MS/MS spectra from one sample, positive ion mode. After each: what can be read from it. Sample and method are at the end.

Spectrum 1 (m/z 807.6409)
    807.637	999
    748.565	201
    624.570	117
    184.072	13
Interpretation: Lipid SM 40:2;O2 (C45H89N2O6P, [M+Na]+); chains and positions are not fixed. It comes off at 7.3 min.

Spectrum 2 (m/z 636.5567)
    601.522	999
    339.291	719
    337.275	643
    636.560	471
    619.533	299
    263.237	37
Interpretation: [M+NH4]+ of DG 18:1_18:2, C39H70O5 (rule-based lipid annotation). It comes off at 7.6 min.

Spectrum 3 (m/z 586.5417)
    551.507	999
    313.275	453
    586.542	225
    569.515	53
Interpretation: Lipid: DG 16:0_16:0 (C35H68O5, [M+NH4]+). Branching and the place of the chain on the backbone are not determined. It comes off at 7.9 min.

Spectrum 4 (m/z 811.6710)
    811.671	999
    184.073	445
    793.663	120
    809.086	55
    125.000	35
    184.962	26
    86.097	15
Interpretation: Fragments: 184.073 C5H15NO4P+, 125.000 C2H6O4P+. [M+H]+ of SM 42:3;O2, C47H91N2O6P (rule-based lipid annotation). Sum composition; the individual chains are not resolved. It comes off at 7.3 min.

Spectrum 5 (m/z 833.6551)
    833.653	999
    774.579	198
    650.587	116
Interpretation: Lipid SM 42:3;O2 (C47H91N2O6P, [M+Na]+); chains and positions are not fixed. It comes off at 7.4 min.

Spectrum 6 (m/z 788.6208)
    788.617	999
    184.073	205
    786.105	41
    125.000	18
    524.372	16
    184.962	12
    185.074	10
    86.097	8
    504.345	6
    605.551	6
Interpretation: Fragments are those of a phosphatidylcholine. Mass fits PC 36:1, C44H86NO8P, as [M+H]+. It comes off at 7.3 min.

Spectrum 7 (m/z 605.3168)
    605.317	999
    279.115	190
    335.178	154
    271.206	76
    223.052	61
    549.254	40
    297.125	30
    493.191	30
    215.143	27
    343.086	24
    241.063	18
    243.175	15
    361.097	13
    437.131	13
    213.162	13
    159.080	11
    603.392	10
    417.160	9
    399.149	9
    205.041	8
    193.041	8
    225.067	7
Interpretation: Tentative: Bis (2,4-di-tert-butylphenyl) pentaerythritol diphosphite (C33H50O6P2, [M+H]+), CC(C)(C)c1ccc(OP2OCC3(CO2)COP(Oc2ccc(C(C)(C)C)cc2C(C)(C)C)OC3)c(C(C)(C)C)c1, or a close isomer. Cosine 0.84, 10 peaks. It comes off at 7.2 min.

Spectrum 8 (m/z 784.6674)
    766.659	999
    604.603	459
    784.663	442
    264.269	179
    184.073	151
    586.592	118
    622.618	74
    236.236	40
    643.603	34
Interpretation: Ion C46H90NO8+, likely [M+H]+ of C46H89NO8; structure open. Class: Sphingolipids. It comes off at 7.9 min.

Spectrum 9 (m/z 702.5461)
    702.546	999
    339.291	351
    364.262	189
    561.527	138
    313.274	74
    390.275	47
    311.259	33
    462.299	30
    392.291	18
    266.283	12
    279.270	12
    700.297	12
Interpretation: Ion C39H77NO7P+, likely [M+H]+ of C39H76NO7P; structure open. It comes off at 7.2 min.

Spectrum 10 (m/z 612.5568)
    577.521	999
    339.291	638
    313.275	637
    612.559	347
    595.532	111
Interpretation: Fragments: 577.521 C37H69O4+, 339.291 C21H39O3+. diacylglycerol; DG 16:0_18:1; C37H70O5; [M+NH4]+. Chain lengths come from the fragments; sn-positions and double-bond positions are open. It comes off at 7.9 min.

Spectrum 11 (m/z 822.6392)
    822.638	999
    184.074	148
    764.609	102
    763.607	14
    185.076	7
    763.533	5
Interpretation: Lipid: PC O-40:5 (C48H88NO7P, [M+H]+). Sum composition; the individual chains are not resolved. It comes off at 7.2 min.

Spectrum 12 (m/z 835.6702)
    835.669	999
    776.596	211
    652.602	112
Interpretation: Lipid SM 42:2;O2 (C47H93N2O6P, [M+Na]+); chains and positions are not fixed. It comes off at 7.7 min.

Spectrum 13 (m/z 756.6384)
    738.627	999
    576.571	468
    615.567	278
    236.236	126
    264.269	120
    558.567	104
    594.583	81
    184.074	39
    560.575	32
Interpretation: Ion C44H86NO8+, likely [M+H]+ of C44H85NO8; structure open. It comes off at 7.4 min.

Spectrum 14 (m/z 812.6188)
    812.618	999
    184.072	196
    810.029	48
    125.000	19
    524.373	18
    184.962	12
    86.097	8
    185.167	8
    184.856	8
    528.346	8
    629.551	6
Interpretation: Assigned ions: 524.373 C26H55NO7P+, 184.072 C5H15NO4P+, 125.000 C2H6O4P+, 86.097 C5H12N+. Fragments are those of a phosphatidylcholine. Mass fits PC 38:3, C46H86NO8P, as [M+H]+. Only the total of carbons and double bonds is known. It comes off at 7.1 min.

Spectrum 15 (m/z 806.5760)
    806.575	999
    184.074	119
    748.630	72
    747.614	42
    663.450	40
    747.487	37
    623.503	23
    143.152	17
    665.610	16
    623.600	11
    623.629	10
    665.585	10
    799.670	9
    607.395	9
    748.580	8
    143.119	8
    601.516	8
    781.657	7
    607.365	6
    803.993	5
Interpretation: Fragments are those of a phosphatidylcholine. Mass fits PC 38:6, C46H80NO8P, as [M+H]+. It comes off at 7.6 min.

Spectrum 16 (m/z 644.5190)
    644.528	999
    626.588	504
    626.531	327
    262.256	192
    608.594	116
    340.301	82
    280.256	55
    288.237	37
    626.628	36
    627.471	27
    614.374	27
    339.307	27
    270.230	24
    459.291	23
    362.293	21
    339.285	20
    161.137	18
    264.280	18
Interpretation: Unknown. It comes off at 7.7 min.

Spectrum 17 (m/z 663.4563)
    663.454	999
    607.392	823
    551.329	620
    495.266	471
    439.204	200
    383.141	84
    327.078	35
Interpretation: Putatively Tris(2,4-di-tert-butylphenyl)phosphate (C42H63O4P, [M+H]+): CC(C)(C)c1ccc(OP(=O)(Oc2ccc(C(C)(C)C)cc2C(C)(C)C)Oc2ccc(C(C)(C)C)cc2C(C)(C)C)c(C(C)(C)C)c1. Class: Organic acids and derivatives > Organic phosphoric acids and derivatives. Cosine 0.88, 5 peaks. It comes off at 7.6 min.

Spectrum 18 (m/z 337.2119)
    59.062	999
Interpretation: No annotation. It comes off at 7.3 min.

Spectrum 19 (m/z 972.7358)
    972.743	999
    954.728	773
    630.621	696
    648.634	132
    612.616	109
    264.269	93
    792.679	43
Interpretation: Assigned ions: 954.728 C54H100NO12+, 630.621 C42H80NO2+, 264.269 C18H34N+. Hex2Cer 18:1;O2/24:1, C54H101NO13, [M+H]+ (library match). Compound class: dihexosylceramide. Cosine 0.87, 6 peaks. It comes off at 7.7 min.

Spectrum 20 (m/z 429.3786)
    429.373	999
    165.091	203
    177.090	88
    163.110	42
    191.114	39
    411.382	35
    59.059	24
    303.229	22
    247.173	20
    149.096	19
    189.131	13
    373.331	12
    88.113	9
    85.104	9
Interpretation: Unknown. It comes off at 7.9 min.

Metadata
Run type: pooled QC
Method: reversed-phase LC-MS positive mode QTOF
Data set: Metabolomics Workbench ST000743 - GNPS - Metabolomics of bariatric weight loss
